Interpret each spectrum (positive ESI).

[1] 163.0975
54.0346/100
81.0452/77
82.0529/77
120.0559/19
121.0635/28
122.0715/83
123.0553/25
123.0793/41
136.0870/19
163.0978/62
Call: Ion formula C8H11N4+; adduct and structure open. (p = 1.00). Observed at 230 s.
Peaks: 54.0346 C3H4N+; 81.0452 C4H5N2+ (loss of C4H6N2); 120.0559 C6H6N3+ (loss of C2H5N); 121.0635 C6H7N3+•; 122.0715 C6H8N3+ (loss of C2H3N); 123.0793 C6H9N3+•; 136.0870 C7H10N3+ (loss of HCN); 163.0978 C8H11N4+ (precursor)

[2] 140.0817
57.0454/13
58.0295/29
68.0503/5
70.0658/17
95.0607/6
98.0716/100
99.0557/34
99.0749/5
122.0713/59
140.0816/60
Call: Ion formula C6H10N3O+; adduct and structure open. (p = 0.99). Observed at 230 s.
Peaks: 57.0454 C2H5N2+ (loss of C4H5NO); 58.0295 C2H4NO+ (loss of C4H6N2); 68.0503 C4H6N+ (loss of C2H4N2O); 70.0658 C4H8N+ (loss of C2H2N2O); 95.0607 C5H7N2+ (loss of CH3NO); 98.0716 C4H8N3+ (loss of C2H2O); 99.0557 C4H7N2O+ (loss of C2H3N); 122.0713 C6H8N3+ (loss of H2O); 140.0816 C6H10N3O+ (precursor)

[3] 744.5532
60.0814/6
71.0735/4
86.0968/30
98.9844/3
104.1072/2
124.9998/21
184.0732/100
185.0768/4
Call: Ion formula C41H79NO8P+; adduct and structure open. Class: Glycerophospholipids. (p = 0.99). Observed at 231 s.
Peaks: 60.0814 C3H10N+; 86.0968 C5H12N+; 124.9998 C2H6O4P+; 184.0732 C5H15NO4P+

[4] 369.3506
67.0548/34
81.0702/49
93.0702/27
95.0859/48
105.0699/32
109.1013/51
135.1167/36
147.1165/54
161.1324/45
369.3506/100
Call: Ion formula C27H45+; adduct and structure open. Class: Steroids and steroid derivatives. (p = 1.00). Observed at 231 s.
Peaks: 67.0548 C5H7+; 81.0702 C6H9+; 93.0702 C7H9+; 95.0859 C7H11+; 105.0699 C8H9+; 109.1013 C8H13+; 135.1167 C10H15+; 147.1165 C11H15+; 161.1324 C12H17+; 369.3506 C27H45+ (precursor)

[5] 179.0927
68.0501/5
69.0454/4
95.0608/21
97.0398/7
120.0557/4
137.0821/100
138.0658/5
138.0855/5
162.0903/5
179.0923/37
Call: Ion formula C8H11N4O+; adduct and structure open. (p = 1.00). Observed at 232 s.
Peaks: 68.0501 C4H6N+; 95.0608 C5H7N2+ (loss of C3H4N2O); 97.0398 C4H5N2O+ (loss of C4H6N2); 137.0821 C6H9N4+ (loss of C2H2O); 138.0658 C6H8N3O+ (loss of C2H3N); 179.0923 C8H11N4O+ (precursor)

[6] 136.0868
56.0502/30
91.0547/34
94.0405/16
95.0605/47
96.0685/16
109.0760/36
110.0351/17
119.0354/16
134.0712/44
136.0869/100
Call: Ion formula C7H10N3+; adduct and structure open. (p = 0.96). Observed at 232 s.
Peaks: 56.0502 C3H6N+ (loss of C4H4N2); 94.0405 C4H4N3+ (loss of C3H6); 95.0605 C5H7N2+ (loss of C2H3N); 109.0760 C6H9N2+ (loss of HCN); 136.0869 C7H10N3+ (precursor)

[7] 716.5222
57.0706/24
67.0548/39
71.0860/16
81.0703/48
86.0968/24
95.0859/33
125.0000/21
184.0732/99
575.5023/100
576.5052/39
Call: Ion formula C39H75NO8P+; adduct and structure open. Class: Glycerophospholipids. (p = 0.99). Observed at 233 s.
Peaks: 57.0706 C4H9+; 67.0548 C5H7+; 71.0860 C5H11+; 81.0703 C6H9+; 86.0968 C5H12N+; 95.0859 C7H11+; 125.0000 C2H6O4P+; 184.0732 C5H15NO4P+; 575.5023 C37H67O4+

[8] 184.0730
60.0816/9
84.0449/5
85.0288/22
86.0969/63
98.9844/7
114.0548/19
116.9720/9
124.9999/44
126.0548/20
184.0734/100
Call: Ion formula C5H15NO4P+; adduct and structure open. May be an in-source fragment. (p = 1.00). Observed at 233 s.
Peaks: 60.0816 C3H10N+; 84.0449 C4H6NO+; 86.0969 C5H12N+ (loss of H3PO4); 98.9844 H4O4P+ (loss of C5H11N); 124.9999 C2H6O4P+ (loss of C3H9N); 184.0734 C5H15NO4P+ (precursor)

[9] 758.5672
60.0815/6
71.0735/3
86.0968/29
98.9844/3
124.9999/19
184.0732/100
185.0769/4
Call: Level 3: PC 34:2 | C42H80NO8P | [M+H]+. Observed at 233 s.
Peaks: 60.0815 C3H10N+; 86.0968 C5H12N+; 124.9999 C2H6O4P+; 184.0732 C5H15NO4P+

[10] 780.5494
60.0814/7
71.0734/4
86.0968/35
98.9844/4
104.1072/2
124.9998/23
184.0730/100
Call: Lipid: PC 36:5 (C44H78NO8P, [M+H]+). Observed at 233 s.
Peaks: 60.0814 C3H10N+; 86.0968 C5H12N+; 124.9998 C2H6O4P+; 184.0730 C5H15NO4P+

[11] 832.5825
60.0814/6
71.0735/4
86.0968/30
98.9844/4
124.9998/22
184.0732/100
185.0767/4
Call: Lipid: PC 40:7 (C48H82NO8P, [M+H]+). Observed at 234 s.
Peaks: 60.0814 C3H10N+; 86.0968 C5H12N+; 124.9998 C2H6O4P+; 184.0732 C5H15NO4P+

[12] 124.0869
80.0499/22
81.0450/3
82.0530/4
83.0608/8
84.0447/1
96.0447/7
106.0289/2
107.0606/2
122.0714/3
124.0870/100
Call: Ion formula C6H10N3+; adduct and structure open. Class: Diazines. (p = 1.00). Observed at 234 s.
Peaks: 80.0499 C5H6N+ (loss of CH4N2); 81.0450 C4H5N2+ (loss of C2H5N); 83.0608 C4H7N2+ (loss of C2H3N); 107.0606 C6H7N2+ (loss of NH3); 124.0870 C6H10N3+ (precursor)

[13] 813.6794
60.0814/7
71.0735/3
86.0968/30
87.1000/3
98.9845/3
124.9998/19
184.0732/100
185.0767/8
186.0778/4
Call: Level 3: SM 42:2;O2 | C47H93N2O6P | [M+H]+. Observed at 235 s.
Peaks: 60.0814 C3H10N+; 86.0968 C5H12N+; 124.9998 C2H6O4P+; 184.0732 C5H15NO4P+

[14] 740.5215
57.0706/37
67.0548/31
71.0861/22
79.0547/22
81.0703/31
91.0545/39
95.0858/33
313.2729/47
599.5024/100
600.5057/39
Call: Level 3: PE 36:4 | C41H74NO8P | [M+H]+. Only the total of carbons and double bonds is known. Observed at 237 s.
Peaks: 57.0706 C4H9+; 67.0548 C5H7+; 71.0861 C5H11+; 79.0547 C6H7+; 81.0703 C6H9+; 91.0545 C7H7+; 95.0858 C7H11+; 313.2729 C19H37O3+; 599.5024 C39H67O4+

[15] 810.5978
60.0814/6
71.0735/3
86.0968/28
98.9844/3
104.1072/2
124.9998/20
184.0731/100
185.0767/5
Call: phosphatidylcholine; PC 38:4; C46H84NO8P; [M+H]+. Observed at 239 s.
Peaks: 60.0814 C3H10N+; 86.0968 C5H12N+; 124.9998 C2H6O4P+; 184.0731 C5H15NO4P+

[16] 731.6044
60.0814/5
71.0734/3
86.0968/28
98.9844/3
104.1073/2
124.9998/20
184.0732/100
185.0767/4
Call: [M+H]+ of SM 36:1;O2, C41H83N2O6P (rule-based lipid annotation). Observed at 241 s.
Peaks: 60.0814 C3H10N+; 86.0968 C5H12N+; 124.9998 C2H6O4P+; 184.0732 C5H15NO4P+

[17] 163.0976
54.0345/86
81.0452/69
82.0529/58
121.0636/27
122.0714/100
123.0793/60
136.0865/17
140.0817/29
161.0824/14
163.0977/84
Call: Ion formula C8H11N4+; adduct and structure open. (p = 1.00). Observed at 241 s.
Peaks: 54.0345 C3H4N+; 81.0452 C4H5N2+ (loss of C4H6N2); 121.0636 C6H7N3+•; 122.0714 C6H8N3+ (loss of C2H3N); 123.0793 C6H9N3+•; 136.0865 C7H10N3+ (loss of HCN); 163.0977 C8H11N4+ (precursor)

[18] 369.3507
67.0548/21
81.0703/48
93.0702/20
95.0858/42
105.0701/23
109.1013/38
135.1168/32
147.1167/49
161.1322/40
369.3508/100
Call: Ion formula C27H45+; adduct and structure open. Class: Steroids and steroid derivatives. (p = 1.00). Observed at 242 s.
Peaks: 67.0548 C5H7+; 81.0703 C6H9+; 93.0702 C7H9+; 95.0858 C7H11+; 105.0701 C8H9+; 109.1013 C8H13+; 135.1168 C10H15+; 147.1167 C11H15+; 161.1322 C12H17+; 369.3508 C27H45+ (precursor)

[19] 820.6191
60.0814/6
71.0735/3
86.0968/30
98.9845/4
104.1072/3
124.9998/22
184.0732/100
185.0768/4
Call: [M+H]+ of PC O-40:6, C48H86NO7P (rule-based lipid annotation). Observed at 243 s.
Peaks: 60.0814 C3H10N+; 86.0968 C5H12N+; 124.9998 C2H6O4P+; 184.0732 C5H15NO4P+

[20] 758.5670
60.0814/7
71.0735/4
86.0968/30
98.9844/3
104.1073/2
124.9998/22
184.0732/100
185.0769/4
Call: PC 34:2, C42H80NO8P, [M+H]+; phosphatidylcholine by its class-specific fragments. Observed at 244 s.
Peaks: 60.0814 C3H10N+; 86.0968 C5H12N+; 124.9998 C2H6O4P+; 184.0732 C5H15NO4P+

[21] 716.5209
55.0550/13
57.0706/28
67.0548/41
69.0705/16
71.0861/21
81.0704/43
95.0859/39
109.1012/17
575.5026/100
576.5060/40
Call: Ion formula C39H75NO8P+; adduct and structure open. Class: Glycerophospholipids. (p = 1.00). Observed at 244 s.
Peaks: 55.0550 C4H7+; 57.0706 C4H9+; 67.0548 C5H7+; 69.0705 C5H9+; 71.0861 C5H11+; 81.0704 C6H9+; 95.0859 C7H11+; 109.1012 C8H13+; 575.5026 C37H67O4+

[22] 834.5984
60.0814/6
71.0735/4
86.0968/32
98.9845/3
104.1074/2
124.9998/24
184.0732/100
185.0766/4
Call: Level 3: PC 40:6 | C48H84NO8P | [M+H]+. Sum composition; the individual chains are not resolved. Observed at 244 s.
Peaks: 60.0814 C3H10N+; 86.0968 C5H12N+; 124.9998 C2H6O4P+; 184.0732 C5H15NO4P+

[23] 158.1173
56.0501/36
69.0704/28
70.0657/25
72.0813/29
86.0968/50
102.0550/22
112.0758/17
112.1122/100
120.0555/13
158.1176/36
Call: Level 3: related to the [M+H]+ ion of 1-(dimethylamino)cyclopropanecarboxylic acid, CN(C)C1(C(=O)O)CC1, with +C2H4 (+28.0313 Da). That gives C8H15NO2 ([M+H]+). The scaffold is a hypothesis. Observed at 246 s.
Peaks: 56.0501 C3H6N+; 69.0704 C5H9+ (loss of C3H7NO2); 70.0657 C4H8N+ (loss of C4H8O2); 72.0813 C4H10N+ (loss of C4H6O2); 86.0968 C5H12N+ (loss of C3H4O2); 112.1122 C7H14N+ (loss of CH2O2); 158.1176 C8H16NO2+ (precursor)

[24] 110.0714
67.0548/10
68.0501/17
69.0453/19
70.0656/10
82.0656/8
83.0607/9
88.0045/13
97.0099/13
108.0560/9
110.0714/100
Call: Ion formula C5H8N3+; adduct and structure open. (p = 0.99). Observed at 247 s.
Peaks: 68.0501 C4H6N+ (loss of CH2N2); 69.0453 C3H5N2+ (loss of C2H3N); 70.0656 C4H8N+ (loss of CN2); 83.0607 C4H7N2+ (loss of HCN); 110.0714 C5H8N3+ (precursor)

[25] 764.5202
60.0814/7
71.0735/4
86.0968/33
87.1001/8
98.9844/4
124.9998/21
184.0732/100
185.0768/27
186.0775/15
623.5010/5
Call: Ion formula C41H76NNaO8P+; adduct and structure open. Class: Glycerophospholipids. Another ion of the same compound would help confirm this. (p = 0.98). Observed at 249 s.
Peaks: 60.0814 C3H10N+; 86.0968 C5H12N+; 623.5010 C39H68NaO4+

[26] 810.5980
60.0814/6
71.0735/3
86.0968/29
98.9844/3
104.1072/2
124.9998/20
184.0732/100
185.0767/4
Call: [M+H]+ of PC 38:4, C46H84NO8P (rule-based lipid annotation). Observed at 250 s.
Peaks: 60.0814 C3H10N+; 86.0968 C5H12N+; 124.9998 C2H6O4P+; 184.0732 C5H15NO4P+

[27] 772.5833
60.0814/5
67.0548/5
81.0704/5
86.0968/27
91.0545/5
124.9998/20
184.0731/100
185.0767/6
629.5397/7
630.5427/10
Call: Ion formula C43H83NO8P+; adduct and structure open. Class: Glycerophospholipids. (p = 0.99). Observed at 251 s.
Peaks: 60.0814 C3H10N+; 67.0548 C5H7+; 81.0704 C6H9+; 86.0968 C5H12N+; 91.0545 C7H7+; 124.9998 C2H6O4P+; 184.0731 C5H15NO4P+

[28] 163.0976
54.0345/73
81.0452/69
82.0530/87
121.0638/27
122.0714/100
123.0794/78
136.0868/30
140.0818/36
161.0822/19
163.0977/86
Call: Ion formula C8H11N4+; adduct and structure open. (p = 1.00). Observed at 252 s.
Peaks: 54.0345 C3H4N+; 81.0452 C4H5N2+ (loss of C4H6N2); 121.0638 C6H7N3+•; 122.0714 C6H8N3+ (loss of C2H3N); 123.0794 C6H9N3+•; 136.0868 C7H10N3+ (loss of HCN); 163.0977 C8H11N4+ (precursor)

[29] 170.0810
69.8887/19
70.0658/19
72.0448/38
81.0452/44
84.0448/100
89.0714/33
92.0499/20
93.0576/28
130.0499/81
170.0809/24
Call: Ion formula C8H12NO3+; adduct and structure open. (p = 0.97). Observed at 252 s.
Possible structures for C8H11NO3 [M+H]+ (probability): prop-2-enyl (2S)-5-oxopyrrolidine-2-carboxylate, C=CCOC(=O)C1CCC(=O)N1: 19%; not listed: 81%
Peaks: 70.0658 C4H8N+; 72.0448 C3H6NO+ (loss of C5H6O2); 84.0448 C4H6NO+ (loss of C4H6O2); 92.0499 C6H6N+ (loss of C2H6O3); 93.0576 C6H7N+•; 130.0499 C5H8NO3+ (loss of C3H4); 170.0809 C8H12NO3+ (precursor)

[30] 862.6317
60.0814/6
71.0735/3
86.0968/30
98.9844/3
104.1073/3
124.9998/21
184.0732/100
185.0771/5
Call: PC 42:6, C50H88NO8P, [M+H]+; phosphatidylcholine by its class-specific fragments. Observed at 253 s.
Peaks: 60.0814 C3H10N+; 86.0968 C5H12N+; 124.9998 C2H6O4P+; 184.0732 C5H15NO4P+

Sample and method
Sample origin: Mus musculus
Instrument: Q Exactive Plus
Run details: time: 17 days after infection; material: liver; treatment: infected, vehicle (water); health: acute Chagas disease; strain: C3H/HeJ; method: C8 column, positive mode, Q Exactive Plus
Data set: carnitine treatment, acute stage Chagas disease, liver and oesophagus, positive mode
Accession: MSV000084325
